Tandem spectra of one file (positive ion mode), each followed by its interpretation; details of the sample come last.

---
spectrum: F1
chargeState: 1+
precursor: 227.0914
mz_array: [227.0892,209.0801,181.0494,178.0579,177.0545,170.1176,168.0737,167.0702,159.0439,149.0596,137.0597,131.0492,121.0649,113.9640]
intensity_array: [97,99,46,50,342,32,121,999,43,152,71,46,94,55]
C11H15O5+; most likely C11H14O5 as [M+H]+. No structure assigned. Elutes at 31 s.
Assigned peaks: 227.0892: precursor; 209.0801: C11H13O4+; 181.0494: C9H9O4+; 177.0545: C10H9O3+; 167.0702: C9H11O3+; 159.0439: C10H7O2+; 149.0596: C9H9O2+; 137.0597: C8H9O2+; 131.0492: C9H7O+; 121.0649: C8H9O+

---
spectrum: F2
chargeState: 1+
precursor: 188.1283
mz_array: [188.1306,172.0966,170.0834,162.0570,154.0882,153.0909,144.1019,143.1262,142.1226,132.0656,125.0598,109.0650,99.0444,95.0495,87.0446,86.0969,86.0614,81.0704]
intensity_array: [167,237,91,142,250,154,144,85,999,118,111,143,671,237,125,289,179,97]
C9H18NO3+; most likely C9H17NO3 as [M+H]+. No structure assigned. Elutes at 32 s.
Assigned peaks: 172.0966: C8H14NO3+; 153.0909: C9H13O2+; 144.1019: C7H14NO2+; 142.1226: C8H16NO+; 132.0656: C5H10NO3+; 125.0598: C7H9O2+; 109.0650: C7H9O+; 99.0444: C5H7O2+; 95.0495: C6H7O+; 87.0446: C4H7O2+; 86.0969: C5H12N+; 81.0704: C6H9+

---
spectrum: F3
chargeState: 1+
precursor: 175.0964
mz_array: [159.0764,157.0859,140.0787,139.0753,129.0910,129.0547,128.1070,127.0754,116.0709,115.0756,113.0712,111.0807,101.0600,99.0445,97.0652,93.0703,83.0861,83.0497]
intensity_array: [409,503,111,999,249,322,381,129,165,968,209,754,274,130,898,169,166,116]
C8H15O4+; most likely C8H14O4 as [M+H]+. No structure assigned. Elutes at 33 s.
Assigned peaks: 157.0859: C8H13O3+; 139.0753: C8H11O2+; 129.0910: C7H13O2+; 129.0547: C6H9O3+; 127.0754: C7H11O2+; 115.0756: C6H11O2+; 111.0807: C7H11O+; 101.0600: C5H9O2+; 99.0445: C5H7O2+; 97.0652: C6H9O+; 93.0703: C7H9+; 83.0861: C6H11+; 83.0497: C5H7O+

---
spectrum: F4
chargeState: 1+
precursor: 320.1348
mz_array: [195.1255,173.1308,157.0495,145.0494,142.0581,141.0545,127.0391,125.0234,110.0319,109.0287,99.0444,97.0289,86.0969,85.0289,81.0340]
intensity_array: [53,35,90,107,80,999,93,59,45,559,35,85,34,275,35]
C13H22NO8+; most likely C13H18O8 as [M+NH4]+. No structure assigned. Likely class: Organooxygen compounds. Elutes at 33 s.
Assigned peaks: 157.0495: C7H9O4+; 145.0494: C6H9O4+; 141.0545: C7H9O3+; 127.0391: C6H7O3+; 125.0234: C6H5O3+; 109.0287: C6H5O2+; 97.0289: C5H5O2+; 85.0289: C4H5O2+
Ranked candidates for C13H18O8 [M+NH4]+: Methoxybenzenediol + O-Hex, COc1cc(O)ccc1OC1OC(CO)C(O)C(O)C1O, p=0.26; COc1cc(O)cc(OC2OC(CO)C(O)C(O)C2O)c1, p=0.13; Tachioside, COc1cc(OC2OC(CO)C(O)C(O)C2O)ccc1O, p=0.12; COc1ccc(O)c(OC2OC(CO)C(O)C(O)C2O)c1, p=0.07; COc1c(O)cccc1OC1OC(CO)C(O)C(O)C1O, p=0.06; not listed, p=0.36

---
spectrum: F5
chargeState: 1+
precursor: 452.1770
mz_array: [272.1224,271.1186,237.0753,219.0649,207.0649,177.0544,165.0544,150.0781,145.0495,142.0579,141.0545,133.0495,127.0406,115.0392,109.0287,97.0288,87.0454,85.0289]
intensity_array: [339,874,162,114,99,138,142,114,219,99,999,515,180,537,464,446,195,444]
C18H30NO12+; most likely C18H26O12 as [M+NH4]+. No structure assigned. Elutes at 33 s.
Assigned peaks: 271.1186: C13H19O6+; 237.0753: C12H13O5+; 219.0649: C12H11O4+; 207.0649: C11H11O4+; 177.0544: C10H9O3+; 165.0544: C9H9O3+; 145.0495: C6H9O4+; 141.0545: C7H9O3+; 133.0495: C5H9O4+; 115.0392: C5H7O3+; 109.0287: C6H5O2+; 97.0288: C5H5O2+; 85.0289: C4H5O2+

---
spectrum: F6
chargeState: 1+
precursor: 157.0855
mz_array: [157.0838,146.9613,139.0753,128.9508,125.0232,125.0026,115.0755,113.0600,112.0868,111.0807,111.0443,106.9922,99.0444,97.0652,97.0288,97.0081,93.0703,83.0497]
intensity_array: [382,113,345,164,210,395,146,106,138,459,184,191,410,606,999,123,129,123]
The ion is C8H13O3+. Elutes at 38 s.
Assigned peaks: 139.0753: C8H11O2+; 115.0755: C6H11O2+; 113.0600: C6H9O2+; 111.0807: C7H11O+; 111.0443: C6H7O2+; 99.0444: C5H7O2+; 97.0652: C6H9O+; 97.0288: C5H5O2+; 93.0703: C7H9+; 83.0497: C5H7O+

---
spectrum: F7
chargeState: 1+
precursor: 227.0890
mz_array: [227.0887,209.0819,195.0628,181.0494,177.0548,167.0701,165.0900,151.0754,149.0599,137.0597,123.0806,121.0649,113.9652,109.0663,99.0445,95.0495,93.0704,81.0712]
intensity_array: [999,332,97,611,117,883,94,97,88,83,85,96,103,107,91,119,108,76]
The ion is C9H16NaO5+. This ion alone may not settle the call. Elutes at 41 s.
Assigned peaks: 227.0887: precursor; 195.0628: C8H12NaO4+; 167.0701: C9H11O3+; 151.0754: C9H11O2+; 149.0599: C9H9O2+; 137.0597: C8H9O2+; 121.0649: C8H9O+; 99.0445: C5H7O2+; 95.0495: C6H7O+; 93.0704: C7H9+

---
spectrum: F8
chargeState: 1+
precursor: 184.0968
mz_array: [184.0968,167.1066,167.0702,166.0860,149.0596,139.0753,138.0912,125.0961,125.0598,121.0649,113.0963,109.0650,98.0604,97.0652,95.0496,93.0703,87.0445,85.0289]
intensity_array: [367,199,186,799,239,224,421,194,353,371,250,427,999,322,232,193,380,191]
The ion is C9H14NO3+. Elutes at 46 s.
Assigned peaks: 184.0968: precursor; 167.0702: C9H11O3+; 166.0860: C9H12NO2+; 149.0596: C9H9O2+; 139.0753: C8H11O2+; 138.0912: C8H12NO+; 125.0598: C7H9O2+; 121.0649: C8H9O+; 113.0963: C7H13O+; 109.0650: C7H9O+; 98.0604: C5H8NO+; 97.0652: C6H9O+; 95.0496: C6H7O+; 93.0703: C7H9+; 87.0445: C4H7O2+; 85.0289: C4H5O2+

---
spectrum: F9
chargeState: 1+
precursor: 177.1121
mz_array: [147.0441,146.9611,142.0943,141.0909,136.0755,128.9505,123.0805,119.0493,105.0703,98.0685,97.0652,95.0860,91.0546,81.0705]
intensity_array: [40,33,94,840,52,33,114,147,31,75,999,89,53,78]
C8H17O4+; most likely C8H16O4 as [M+H]+. No structure assigned. Elutes at 50 s.
Assigned peaks: 141.0909: C8H13O2+; 97.0652: C6H9O+; 95.0860: C7H11+; 91.0546: C7H7+; 81.0705: C6H9+
Ranked candidates for C8H16O4 [M+H]+: CC(O)C1(O)CCC(O)OC1C (in silico), p=0.18; 2,3-Dihydropyrenophorolic acid, CC(O)CCC(O)CCC(=O)O, p=0.04; not listed, p=0.78

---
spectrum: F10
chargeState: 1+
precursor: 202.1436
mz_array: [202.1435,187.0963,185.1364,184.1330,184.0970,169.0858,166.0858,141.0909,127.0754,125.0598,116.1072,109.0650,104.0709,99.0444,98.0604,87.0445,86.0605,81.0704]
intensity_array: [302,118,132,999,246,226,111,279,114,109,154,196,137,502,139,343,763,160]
C10H20NO3+; most likely C10H19NO3 as [M+H]+. No structure assigned. Elutes at 51 s.
Assigned peaks: 202.1435: precursor; 184.1330: C10H18NO2+; 141.0909: C8H13O2+; 127.0754: C7H11O2+; 125.0598: C7H9O2+; 116.1072: C6H14NO+; 109.0650: C7H9O+; 104.0709: C4H10NO2+; 99.0444: C5H7O2+; 98.0604: C5H8NO+; 87.0445: C4H7O2+; 86.0605: C4H8NO+; 81.0704: C6H9+

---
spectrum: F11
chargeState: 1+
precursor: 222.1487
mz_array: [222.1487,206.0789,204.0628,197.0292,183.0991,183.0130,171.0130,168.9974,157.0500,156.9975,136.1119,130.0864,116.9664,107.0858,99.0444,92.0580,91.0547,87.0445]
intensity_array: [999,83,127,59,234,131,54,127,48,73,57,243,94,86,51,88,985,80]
The ion is C13H20NO2+. Elutes at 57 s.
Assigned peaks: 222.1487: precursor; 136.1119: C9H14N+; 130.0864: C6H12NO2+; 107.0858: C8H11+; 99.0444: C5H7O2+; 91.0547: C7H7+; 87.0445: C4H7O2+

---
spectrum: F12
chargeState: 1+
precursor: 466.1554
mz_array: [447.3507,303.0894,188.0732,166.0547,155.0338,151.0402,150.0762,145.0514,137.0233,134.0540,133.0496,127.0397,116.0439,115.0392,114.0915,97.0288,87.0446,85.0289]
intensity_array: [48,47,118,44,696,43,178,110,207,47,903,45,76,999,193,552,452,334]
C18H28NO13+; most likely C18H24O13 as [M+NH4]+. No structure assigned. Elutes at 66 s.
Assigned peaks: 155.0338: C7H7O4+; 150.0762: C5H12NO4+; 137.0233: C7H5O3+; 133.0496: C5H9O4+; 127.0397: C6H7O3+; 115.0392: C5H7O3+; 97.0288: C5H5O2+; 87.0446: C4H7O2+; 85.0289: C4H5O2+
Ranked candidates for C18H24O13 [M+NH4]+: O=C(OC1OC(COC2OCC(O)(CO)C2O)C(O)C(O)C1O)c1ccc(O)c(O)c1, p=0.13; O=C(O)c1ccc(O)c(OC2OC(COC3OCC(O)(CO)C3O)C(O)C(O)C2O)c1 (in silico), p=0.04; O=C(O)c1ccc(OC2OC(COC3OCC(O)(CO)C3O)C(O)C(O)C2O)c(O)c1 (in silico), p=0.04; not listed, p=0.79

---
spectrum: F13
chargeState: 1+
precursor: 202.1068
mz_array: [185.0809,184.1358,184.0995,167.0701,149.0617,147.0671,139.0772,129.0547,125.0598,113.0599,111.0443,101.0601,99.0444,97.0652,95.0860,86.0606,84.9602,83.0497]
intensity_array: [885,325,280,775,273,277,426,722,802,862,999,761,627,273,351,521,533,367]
The ion is C9H16NO4+. Elutes at 66 s.
Assigned peaks: 185.0809: C9H13O4+; 167.0701: C9H11O3+; 129.0547: C6H9O3+; 125.0598: C7H9O2+; 113.0599: C6H9O2+; 111.0443: C6H7O2+; 101.0601: C5H9O2+; 99.0444: C5H7O2+; 97.0652: C6H9O+; 95.0860: C7H11+; 83.0497: C5H7O+

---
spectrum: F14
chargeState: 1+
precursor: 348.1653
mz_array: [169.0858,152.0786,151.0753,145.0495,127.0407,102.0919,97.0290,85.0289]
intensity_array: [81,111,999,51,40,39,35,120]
Level 3: C15H22O8 | [M+NH4]+ | Homovanillyl alcohol 4-O-glucoside or isomer | COc1cc(CCO)ccc1OC1OC(CO)C(O)C(O)C1O. Elutes at 67 s.
Assigned peaks: 169.0858: C9H13O3+; 151.0753: C9H11O2+; 145.0495: C6H9O4+; 85.0289: C4H5O2+

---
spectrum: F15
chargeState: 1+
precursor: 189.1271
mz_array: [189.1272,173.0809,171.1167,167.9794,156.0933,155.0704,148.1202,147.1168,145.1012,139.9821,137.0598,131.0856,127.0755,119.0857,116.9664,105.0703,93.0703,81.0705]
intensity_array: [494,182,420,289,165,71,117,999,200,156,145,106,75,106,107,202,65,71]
The ion is C13H17O+. Elutes at 72 s.
Assigned peaks: 189.1272: precursor; 171.1167: C13H15+; 156.0933: C12H12+•; 147.1168: C11H15+; 145.1012: C11H13+; 131.0856: C10H11+; 119.0857: C9H11+; 105.0703: C8H9+; 93.0703: C7H9+; 81.0705: C6H9+

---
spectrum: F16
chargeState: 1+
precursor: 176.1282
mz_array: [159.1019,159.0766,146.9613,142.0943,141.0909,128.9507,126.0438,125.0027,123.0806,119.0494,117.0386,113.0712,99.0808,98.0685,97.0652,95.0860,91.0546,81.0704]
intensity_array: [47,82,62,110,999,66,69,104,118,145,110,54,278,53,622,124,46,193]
C8H18NO3+; most likely C8H14O3 as [M+NH4]+. No structure assigned. Elutes at 73 s.
Assigned peaks: 159.1019: C8H15O3+; 141.0909: C8H13O2+; 99.0808: C6H11O+; 97.0652: C6H9O+; 95.0860: C7H11+; 91.0546: C7H7+; 81.0704: C6H9+
Ranked candidates for C8H14O3 [M+NH4]+: 5-ethyl-5-[(1R)-1-hydroxyethyl]oxolan-2-one, CCC1(C(C)O)CCC(=O)O1, p=0.05; 4-ethyl-5-oxohexanoic acid, CCC(CCC(=O)O)C(C)=O, p=0.05; 6-(1-hydroxyethyl)-5-methyloxan-2-one, CC(O)C1OC(=O)CCC1C, p=0.04; not listed, p=0.86

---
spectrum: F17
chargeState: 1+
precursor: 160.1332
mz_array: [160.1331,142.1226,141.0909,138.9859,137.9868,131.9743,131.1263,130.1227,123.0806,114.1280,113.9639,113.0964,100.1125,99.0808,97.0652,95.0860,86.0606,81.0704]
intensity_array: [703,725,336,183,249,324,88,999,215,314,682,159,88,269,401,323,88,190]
The ion is C8H18NO2+. Elutes at 78 s.
Assigned peaks: 160.1331: precursor; 142.1226: C8H16NO+; 130.1227: C7H16NO+; 114.1280: C7H16N+; 113.0964: C7H13O+; 100.1125: C6H14N+; 99.0808: C6H11O+; 97.0652: C6H9O+; 95.0860: C7H11+; 86.0606: C4H8NO+; 81.0704: C6H9+

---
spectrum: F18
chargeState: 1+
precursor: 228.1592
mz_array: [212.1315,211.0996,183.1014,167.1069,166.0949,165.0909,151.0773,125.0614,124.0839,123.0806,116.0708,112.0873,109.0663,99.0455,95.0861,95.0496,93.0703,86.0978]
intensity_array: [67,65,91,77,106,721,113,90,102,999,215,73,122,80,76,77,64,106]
The ion is C12H22NO3+. Elutes at 79 s.
Assigned peaks: 183.1014: C10H15O3+; 167.1069: C10H15O2+; 165.0909: C10H13O2+; 95.0861: C7H11+; 95.0496: C6H7O+; 93.0703: C7H9+

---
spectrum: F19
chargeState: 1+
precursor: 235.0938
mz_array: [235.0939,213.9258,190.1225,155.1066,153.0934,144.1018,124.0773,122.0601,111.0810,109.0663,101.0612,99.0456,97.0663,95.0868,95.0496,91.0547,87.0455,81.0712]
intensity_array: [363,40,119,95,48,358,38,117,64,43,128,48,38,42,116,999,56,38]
The ion is C11H16NaO4+. This ion alone may not settle the call. Elutes at 83 s.
Assigned peaks: 235.0939: precursor; 155.1066: C9H15O2+; 111.0810: C7H11O+; 95.0496: C6H7O+; 91.0547: C7H7+

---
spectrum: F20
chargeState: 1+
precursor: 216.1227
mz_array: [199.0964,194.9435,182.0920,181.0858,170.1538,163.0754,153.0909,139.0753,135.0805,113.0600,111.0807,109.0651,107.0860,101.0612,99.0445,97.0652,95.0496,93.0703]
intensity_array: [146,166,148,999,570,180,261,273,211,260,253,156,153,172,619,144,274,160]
C10H18NO4+; most likely C10H14O4 as [M+NH4]+. No structure assigned. Elutes at 84 s.
Assigned peaks: 199.0964: C10H15O4+; 181.0858: C10H13O3+; 163.0754: C10H11O2+; 153.0909: C9H13O2+; 139.0753: C8H11O2+; 113.0600: C6H9O2+; 111.0807: C7H11O+; 109.0651: C7H9O+; 107.0860: C8H11+; 99.0445: C5H7O2+; 97.0652: C6H9O+; 95.0496: C6H7O+; 93.0703: C7H9+
Ranked candidates for C10H14O4 [M+NH4]+: 1-(2-methyl-5-oxooxolan-2-yl)pentane-1,4-dione, CC(=O)CCC(=O)C1(C)CCC(=O)O1, p=0.23; CC1C2OC3(C)CC(=O)C1CC3(O)O2, p=0.03; not listed, p=0.74

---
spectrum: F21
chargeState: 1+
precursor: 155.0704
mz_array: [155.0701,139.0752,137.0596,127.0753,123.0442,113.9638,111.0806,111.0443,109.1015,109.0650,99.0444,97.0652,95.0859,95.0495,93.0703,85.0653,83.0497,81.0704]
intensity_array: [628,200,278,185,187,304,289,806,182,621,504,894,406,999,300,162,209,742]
The ion is C8H11O3+. Elutes at 85 s.
Assigned peaks: 155.0701: precursor; 137.0596: C8H9O2+; 127.0753: C7H11O2+; 123.0442: C7H7O2+; 111.0806: C7H11O+; 111.0443: C6H7O2+; 109.0650: C7H9O+; 99.0444: C5H7O2+; 97.0652: C6H9O+; 95.0495: C6H7O+; 93.0703: C7H9+; 85.0653: C5H9O+; 83.0497: C5H7O+; 81.0704: C6H9+

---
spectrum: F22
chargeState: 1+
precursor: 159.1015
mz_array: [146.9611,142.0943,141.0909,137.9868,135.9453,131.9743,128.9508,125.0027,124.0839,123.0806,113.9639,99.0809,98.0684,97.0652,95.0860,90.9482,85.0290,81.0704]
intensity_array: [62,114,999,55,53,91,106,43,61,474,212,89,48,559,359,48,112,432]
C8H15O3+; most likely C8H14O3 as [M+H]+. No structure assigned. Elutes at 85 s.
Assigned peaks: 141.0909: C8H13O2+; 99.0809: C6H11O+; 97.0652: C6H9O+; 95.0860: C7H11+; 85.0290: C4H5O2+; 81.0704: C6H9+

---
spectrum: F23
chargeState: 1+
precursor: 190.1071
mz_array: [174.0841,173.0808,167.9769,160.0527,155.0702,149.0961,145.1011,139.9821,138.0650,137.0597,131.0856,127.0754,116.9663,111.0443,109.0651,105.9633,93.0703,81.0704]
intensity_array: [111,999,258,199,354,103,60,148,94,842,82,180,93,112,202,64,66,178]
C8H16NO4+; most likely C8H12O4 as [M+NH4]+. No structure assigned. Elutes at 85 s.
Assigned peaks: 173.0808: C8H13O4+; 155.0702: C8H11O3+; 137.0597: C8H9O2+; 127.0754: C7H11O2+; 111.0443: C6H7O2+; 109.0651: C7H9O+; 93.0703: C7H9+; 81.0704: C6H9+

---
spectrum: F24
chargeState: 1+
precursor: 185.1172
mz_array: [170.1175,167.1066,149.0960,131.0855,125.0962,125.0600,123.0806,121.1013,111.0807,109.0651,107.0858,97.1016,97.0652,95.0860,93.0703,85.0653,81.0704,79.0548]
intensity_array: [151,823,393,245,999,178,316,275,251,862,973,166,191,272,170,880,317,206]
C10H17O3+; most likely C10H16O3 as [M+H]+. No structure assigned. Elutes at 86 s.
Assigned peaks: 167.1066: C10H15O2+; 149.0960: C10H13O+; 131.0855: C10H11+; 125.0600: C7H9O2+; 111.0807: C7H11O+; 109.0651: C7H9O+; 107.0858: C8H11+; 97.1016: C7H13+; 97.0652: C6H9O+; 95.0860: C7H11+; 93.0703: C7H9+; 85.0653: C5H9O+; 81.0704: C6H9+; 79.0548: C6H7+
Ranked candidates for C10H16O3 [M+H]+: 3-isopropenyl-6-oxoheptanoic acid, C=C(C)C(CCC(C)=O)CC(=O)O, p=0.14; not listed, p=0.86

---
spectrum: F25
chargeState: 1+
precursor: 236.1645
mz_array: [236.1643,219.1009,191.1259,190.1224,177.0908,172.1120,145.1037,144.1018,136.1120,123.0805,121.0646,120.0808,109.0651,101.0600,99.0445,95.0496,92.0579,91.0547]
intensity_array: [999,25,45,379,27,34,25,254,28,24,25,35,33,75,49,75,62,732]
The ion is C14H22NO2+. Elutes at 87 s.
Assigned peaks: 236.1643: precursor; 190.1224: C12H16NO+; 172.1120: C12H14N+; 144.1018: C7H14NO2+; 120.0808: C8H10N+; 109.0651: C7H9O+; 101.0600: C5H9O2+; 99.0445: C5H7O2+; 95.0496: C6H7O+; 91.0547: C7H7+

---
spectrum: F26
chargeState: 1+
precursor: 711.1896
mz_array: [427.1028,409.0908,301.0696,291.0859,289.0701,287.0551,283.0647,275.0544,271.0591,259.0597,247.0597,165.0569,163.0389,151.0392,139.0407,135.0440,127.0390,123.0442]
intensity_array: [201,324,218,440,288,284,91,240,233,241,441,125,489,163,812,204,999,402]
C35H35O16+; most likely C35H34O16 as [M+H]+. No structure assigned. Likely class: Flavonoids. Elutes at 93 s.
Assigned peaks: 427.1028: C22H19O9+; 409.0908: C22H17O8+; 301.0696: C16H13O6+; 291.0859: C15H15O6+; 289.0701: C15H13O6+; 287.0551: C15H11O6+; 275.0544: C14H11O6+; 271.0591: C15H11O5+; 259.0597: C14H11O5+; 247.0597: C13H11O5+; 163.0389: C9H7O3+; 151.0392: C8H7O3+; 135.0440: C8H7O2+; 127.0390: C6H7O3+; 123.0442: C7H7O2+
Ranked candidates for C35H34O16 [M+H]+: Oc1cc(O)c2c(c1)OC(c1ccc(O)c(O)c1)C(OC1OCC(O)C(O)C1O)C2c1c(O)cc(O)c2c1OC(c1ccc(O)c(O)c1)C(O)C2 (in silico), p=0.16; Oc1cc(O)c2c(c1)OC(c1ccc(O)c(O)c1)C(O)C2c1c(OC2OCC(O)C(O)C2O)cc(O)c2c1OC(c1ccc(O)c(O)c1)C(O)C2, p=0.06; not listed, p=0.78

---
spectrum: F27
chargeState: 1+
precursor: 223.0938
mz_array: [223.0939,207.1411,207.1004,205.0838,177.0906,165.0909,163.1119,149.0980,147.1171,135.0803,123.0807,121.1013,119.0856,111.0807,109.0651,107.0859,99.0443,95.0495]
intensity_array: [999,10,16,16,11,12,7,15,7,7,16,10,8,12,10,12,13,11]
C10H16NaO4+; most likely C10H16O4 as [M+Na]+. No structure assigned. Elutes at 95 s.
Assigned peaks: 223.0939: precursor; 205.0838: C10H14NaO3+; 165.0909: C10H13O2+; 119.0856: C9H11+; 111.0807: C7H11O+; 109.0651: C7H9O+; 107.0859: C8H11+; 99.0443: C5H7O2+; 95.0495: C6H7O+

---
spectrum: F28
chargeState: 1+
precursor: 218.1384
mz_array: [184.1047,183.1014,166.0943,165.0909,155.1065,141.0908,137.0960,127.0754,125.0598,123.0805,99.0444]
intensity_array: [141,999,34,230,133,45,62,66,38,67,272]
C10H20NO4+; most likely C10H16O4 as [M+NH4]+. No structure assigned. Elutes at 95 s.
Assigned peaks: 183.1014: C10H15O3+; 165.0909: C10H13O2+; 155.1065: C9H15O2+; 141.0908: C8H13O2+; 137.0960: C9H13O+; 127.0754: C7H11O2+; 99.0444: C5H7O2+
Ranked candidates for C10H16O4 [M+NH4]+: 6,9-dioxo-decanoic acid, CC(=O)CCC(=O)CCCCC(=O)O, p=0.18; not listed, p=0.82

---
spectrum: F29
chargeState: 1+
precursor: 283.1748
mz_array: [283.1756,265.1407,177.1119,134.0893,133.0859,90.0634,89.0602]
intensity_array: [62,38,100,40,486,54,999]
C12H26O7, seen as [M+H]+. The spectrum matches Hexaethylene glycol, OCCOCCOCCOCCOCCOCCO (MSI level 2). Regioisomers cannot be ruled out by MS2. Elutes at 95 s.
Assigned peaks: 283.1756: precursor; 177.1119: C8H17O4+; 133.0859: C6H13O3+; 89.0602: C4H9O2+

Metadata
Source given for the study: drinking fountain
Acquired on: Q Exactive
Preparation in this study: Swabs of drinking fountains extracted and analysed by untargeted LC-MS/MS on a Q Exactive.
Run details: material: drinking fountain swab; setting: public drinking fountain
Data set: Wide MS Course Human Habitat Group 5
